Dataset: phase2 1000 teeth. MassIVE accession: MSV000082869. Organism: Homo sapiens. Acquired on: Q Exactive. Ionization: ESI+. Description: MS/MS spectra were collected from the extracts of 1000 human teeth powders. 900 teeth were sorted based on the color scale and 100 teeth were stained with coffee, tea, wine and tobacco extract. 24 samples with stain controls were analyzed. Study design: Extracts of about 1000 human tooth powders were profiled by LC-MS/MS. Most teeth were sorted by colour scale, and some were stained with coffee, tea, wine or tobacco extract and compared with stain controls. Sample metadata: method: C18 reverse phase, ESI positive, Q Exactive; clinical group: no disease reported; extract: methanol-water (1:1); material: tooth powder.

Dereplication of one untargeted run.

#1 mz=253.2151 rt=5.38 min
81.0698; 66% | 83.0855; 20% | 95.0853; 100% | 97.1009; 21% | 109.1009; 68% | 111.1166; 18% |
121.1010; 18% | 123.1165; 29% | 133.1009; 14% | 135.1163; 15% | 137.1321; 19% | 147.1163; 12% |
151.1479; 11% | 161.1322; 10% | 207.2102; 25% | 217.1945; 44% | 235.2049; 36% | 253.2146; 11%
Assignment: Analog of FA 20:2; mass difference -56.0626, -C4H8. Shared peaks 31, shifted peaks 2. Likely C16H28O2, observed as [M+H]+. Likely change: C4H8 fewer (shorter chain). Treat the relationship as a lead only.
Peak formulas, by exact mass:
- m/z 81.0698 C6H9+ (loss of C10H20O2)
- m/z 83.0855 C6H11+ (loss of C10H18O2)
- m/z 95.0853 C7H11+ (loss of C9H18O2)
- m/z 97.1009 C7H13+ (loss of C9H16O2)
- m/z 109.1009 C8H13+ (loss of C8H16O2)
- m/z 111.1166 C8H15+ (loss of C8H14O2)
- m/z 121.1010 C9H13+ (loss of C7H16O2)
- m/z 123.1165 C9H15+ (loss of C7H14O2)
- m/z 133.1009 C10H13+ (loss of C6H16O2)
- m/z 135.1163 C10H15+ (loss of C6H14O2)
- m/z 137.1321 C10H17+ (loss of C6H12O2)
- m/z 151.1479 C11H19+ (loss of C5H10O2)
- m/z 217.1945 C16H25+ (loss of 2 H2O)
- m/z 235.2049 C16H27O+ (loss of H2O)
- m/z 253.2146 C16H29O2+ precursor

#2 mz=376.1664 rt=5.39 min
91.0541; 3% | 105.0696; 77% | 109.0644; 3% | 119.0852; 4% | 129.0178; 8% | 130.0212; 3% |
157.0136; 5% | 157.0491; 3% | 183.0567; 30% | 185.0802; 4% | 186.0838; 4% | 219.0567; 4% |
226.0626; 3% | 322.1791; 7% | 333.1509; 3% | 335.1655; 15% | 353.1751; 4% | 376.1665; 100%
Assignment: Composition C21H27ClNO3+; not identified further. Likely class: Prenol lipids. (p = 0.92).
Peak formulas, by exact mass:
- m/z 105.0696 C8H9+
- m/z 119.0852 C9H11+
- m/z 183.0567 C10H12ClO+ (loss of C11H15NO2)
- m/z 219.0567 C13H12ClO+ (loss of C8H15NO2)
- m/z 322.1791 C21H24NO2+ (loss of H3ClO)
- m/z 376.1665 C21H27ClNO3+ precursor

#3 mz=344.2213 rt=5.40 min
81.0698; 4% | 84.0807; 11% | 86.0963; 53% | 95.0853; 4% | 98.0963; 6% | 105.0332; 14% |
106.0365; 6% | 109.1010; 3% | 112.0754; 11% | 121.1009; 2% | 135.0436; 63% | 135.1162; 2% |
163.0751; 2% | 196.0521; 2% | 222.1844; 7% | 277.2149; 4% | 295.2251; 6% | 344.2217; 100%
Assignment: C21H29NO3, [M+H]+: Piperolein B or an isomer (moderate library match). c1cc(C=CCCCCCCC(=O)N2CCCCC2)cc2c1OCO2. Compound class: Benzodioxoles.
Peak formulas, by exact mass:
- m/z 84.0807 C5H10N+
- m/z 86.0963 C5H12N+
- m/z 95.0853 C7H11+
- m/z 98.0963 C6H12N+
- m/z 112.0754 C6H10NO+
- m/z 135.0436 C8H7O2+
- m/z 163.0751 C10H11O2+ (loss of C11H19NO)
- m/z 222.1844 C14H24NO+ (loss of C7H6O2)
- m/z 344.2217 C21H30NO3+ precursor

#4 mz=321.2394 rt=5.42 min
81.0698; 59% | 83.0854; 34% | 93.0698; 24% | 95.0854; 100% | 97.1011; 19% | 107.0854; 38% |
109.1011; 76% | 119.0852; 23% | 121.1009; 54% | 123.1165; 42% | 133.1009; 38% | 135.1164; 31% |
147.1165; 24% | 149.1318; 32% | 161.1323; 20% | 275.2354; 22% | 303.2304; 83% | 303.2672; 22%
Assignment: Composition C20H33O3+; not identified further. (p = 1.00).
Peak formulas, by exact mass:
- m/z 81.0698 C6H9+
- m/z 83.0854 C6H11+
- m/z 93.0698 C7H9+
- m/z 95.0854 C7H11+
- m/z 97.1011 C7H13+
- m/z 107.0854 C8H11+
- m/z 109.1011 C8H13+
- m/z 119.0852 C9H11+
- m/z 121.1009 C9H13+
- m/z 123.1165 C9H15+ (loss of C11H18O3)
- m/z 133.1009 C10H13+ (loss of C10H20O3)
- m/z 135.1164 C10H15+ (loss of C10H18O3)
- m/z 147.1165 C11H15+ (loss of C9H18O3)
- m/z 149.1318 C11H17+ (loss of C9H16O3)
- m/z 161.1323 C12H17+ (loss of C8H16O3)
- m/z 275.2354 C19H31O+ (loss of CH2O2)
- m/z 303.2304 C20H31O2+ (loss of H2O)

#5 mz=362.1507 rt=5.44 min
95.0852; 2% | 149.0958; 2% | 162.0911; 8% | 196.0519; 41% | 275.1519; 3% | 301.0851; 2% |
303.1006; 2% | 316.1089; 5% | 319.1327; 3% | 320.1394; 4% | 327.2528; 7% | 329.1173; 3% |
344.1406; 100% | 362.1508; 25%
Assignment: C20H25ClNO3+; most likely C20H24ClNO3 as [M+H]+. No structure assigned. (p = 0.95).
Peak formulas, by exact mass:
- m/z 162.0911 C10H12NO+
- m/z 196.0519 C10H11ClNO+ (loss of C10H14O2)
- m/z 316.1089 C18H19ClNO2+ (loss of C2H6O)
- m/z 344.1406 C20H23ClNO2+ (loss of H2O)
- m/z 362.1508 C20H25ClNO3+ precursor
